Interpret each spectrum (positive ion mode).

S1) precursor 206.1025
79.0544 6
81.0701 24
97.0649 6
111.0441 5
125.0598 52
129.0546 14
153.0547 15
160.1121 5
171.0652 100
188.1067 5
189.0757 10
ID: Ion C8H16NO5+, likely [M+NH4]+ of C8H12O5; structure open. Confidence 0.99. It comes off at 112 s.
Peak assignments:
79.0544 C6H7+ (loss of C2H9NO5)
81.0701 C6H9+ (loss of C2H7NO5)
97.0649 C6H9O+ (loss of C2H7NO4)
111.0441 C6H7O2+ (loss of C2H9NO3)
125.0598 C7H9O2+ (loss of CH7NO3)
129.0546 C6H9O3+ (loss of C2H7NO2)
153.0547 C8H9O3+ (loss of 2 H2O + NH3)
171.0652 C8H11O4+ (loss of H2O + NH3)
189.0757 C8H13O5+ (loss of NH3)

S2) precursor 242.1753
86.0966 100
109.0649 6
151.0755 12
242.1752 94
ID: Ion C13H24NO3+, likely [M+H]+ of C13H23NO3; structure open. Confidence 0.74. It comes off at 119 s.
Peak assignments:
86.0966 C5H12N+ (loss of C8H12O3)
109.0649 C7H9O+ (loss of C6H15NO2)
242.1752 C13H24NO3+ precursor

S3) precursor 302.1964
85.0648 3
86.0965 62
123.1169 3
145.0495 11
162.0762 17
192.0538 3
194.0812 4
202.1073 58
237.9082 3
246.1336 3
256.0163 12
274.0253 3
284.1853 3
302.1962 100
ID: Ion formula probably C15H28NO5+. Confidence 0.61. It comes off at 108 s.
Peak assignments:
85.0648 C5H9O+
86.0965 C5H12N+
123.1169 C9H15+ (loss of C6H13NO5)
145.0495 C6H9O4+ (loss of C9H19NO)
162.0762 C6H12NO4+ (loss of C9H16O)
202.1073 C9H16NO4+ (loss of C6H12O)
246.1336 C11H20NO5+ (loss of C4H8)
284.1853 C15H26NO4+ (loss of H2O)
302.1962 C15H28NO5+ precursor
Possible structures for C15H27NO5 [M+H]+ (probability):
CC1(C)CC(O)CC(C)(C)N1CCOC(=O)CCC(=O)O 0.20
CC1(C)CC(O)CC(C)(C)N1C(CCCC(=O)O)C(=O)O (in silico) 0.09
CC1(C)CC(O)CC(C)(C)N1CCOC(=O)CCOC=O 0.04
other 0.67

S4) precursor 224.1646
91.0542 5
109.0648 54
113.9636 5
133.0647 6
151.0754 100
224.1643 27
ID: Ion formula C13H22NO2+; adduct and structure open. Confidence 1.00. It comes off at 114 s.
Peak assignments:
91.0542 C7H7+ (loss of C6H15NO2)
109.0648 C7H9O+ (loss of C6H13NO)
151.0754 C9H11O2+ (loss of C4H11N)
224.1643 C13H22NO2+ precursor

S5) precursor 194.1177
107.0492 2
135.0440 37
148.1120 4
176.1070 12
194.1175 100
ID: Ion C11H16NO2+, likely [M+H]+ of C11H15NO2; structure open. Confidence 0.85. It comes off at 129 s.
Peak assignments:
107.0492 C7H7O+ (loss of C4H9NO)
135.0440 C8H7O2+ (loss of C3H9N)
148.1120 C10H14N+ (loss of CH2O2)
176.1070 C11H14NO+ (loss of H2O)
194.1175 C11H16NO2+ precursor
Possible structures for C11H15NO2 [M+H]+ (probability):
2-phenyl-2-(propylamino)acetic acid, CCCNC(C(=O)O)c1ccccc1 0.11
2-phenyl-2-(trimethylazaniumyl)acetate, C[N+](C)(C)C(C(=O)[O-])c1ccccc1 0.07
other 0.82

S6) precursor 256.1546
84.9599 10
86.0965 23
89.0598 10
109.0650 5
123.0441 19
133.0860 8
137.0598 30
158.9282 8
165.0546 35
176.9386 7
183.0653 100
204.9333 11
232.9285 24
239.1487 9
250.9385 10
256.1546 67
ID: Ion formula C13H22NO4+; adduct and structure open. Confidence 0.99. It comes off at 122 s.
Peak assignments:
86.0965 C5H12N+ (loss of C8H10O4)
89.0598 C4H9O2+ (loss of C9H13NO2)
109.0650 C7H9O+ (loss of C6H13NO3)
123.0441 C7H7O2+ (loss of C6H15NO2)
137.0598 C8H9O2+ (loss of C5H13NO2)
183.0653 C9H11O4+ (loss of C4H11N)
256.1546 C13H22NO4+ precursor

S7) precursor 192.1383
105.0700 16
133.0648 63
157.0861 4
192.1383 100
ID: Ion formula C12H18NO+; adduct and structure open. Confidence 0.98. It comes off at 104 s.
Peak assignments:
105.0700 C8H9+ (loss of C4H9NO)
133.0648 C9H9O+ (loss of C3H9N)
192.1383 C12H18NO+ precursor
Possible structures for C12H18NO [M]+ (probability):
(4-acetylphenyl)methyl-trimethylazanium, CC(=O)c1ccc(C[N+](C)(C)C)cc1 0.40
trimethyl-(2-oxo-1-phenylpropyl)azanium, CC(=O)C(c1ccccc1)[N+](C)(C)C 0.04
other 0.56

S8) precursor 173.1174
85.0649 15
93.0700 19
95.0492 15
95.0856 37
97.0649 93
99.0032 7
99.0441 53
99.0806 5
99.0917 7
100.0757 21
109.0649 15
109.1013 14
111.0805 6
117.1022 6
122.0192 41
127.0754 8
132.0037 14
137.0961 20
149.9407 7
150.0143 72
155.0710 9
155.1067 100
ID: Ion formula C9H17O3+; adduct and structure open. Confidence 1.00. It comes off at 117 s.
Peak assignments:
85.0649 C5H9O+ (loss of C4H8O2)
93.0700 C7H9+ (loss of C2H8O3)
95.0492 C6H7O+ (loss of C3H10O2)
95.0856 C7H11+ (loss of C2H6O3)
97.0649 C6H9O+ (loss of C3H8O2)
99.0441 C5H7O2+ (loss of C4H10O)
99.0806 C6H11O+ (loss of C3H6O2)
109.0649 C7H9O+ (loss of C2H8O2)
109.1013 C8H13+ (loss of CH2O2 + H2O)
111.0805 C7H11O+ (loss of C2H6O2)
137.0961 C9H13O+ (loss of 2 H2O)
155.1067 C9H15O2+ (loss of H2O)

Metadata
Acquired on: Q Exactive
Sample: run type: blank
Data set: DOM - Patagonia Fjord
Repository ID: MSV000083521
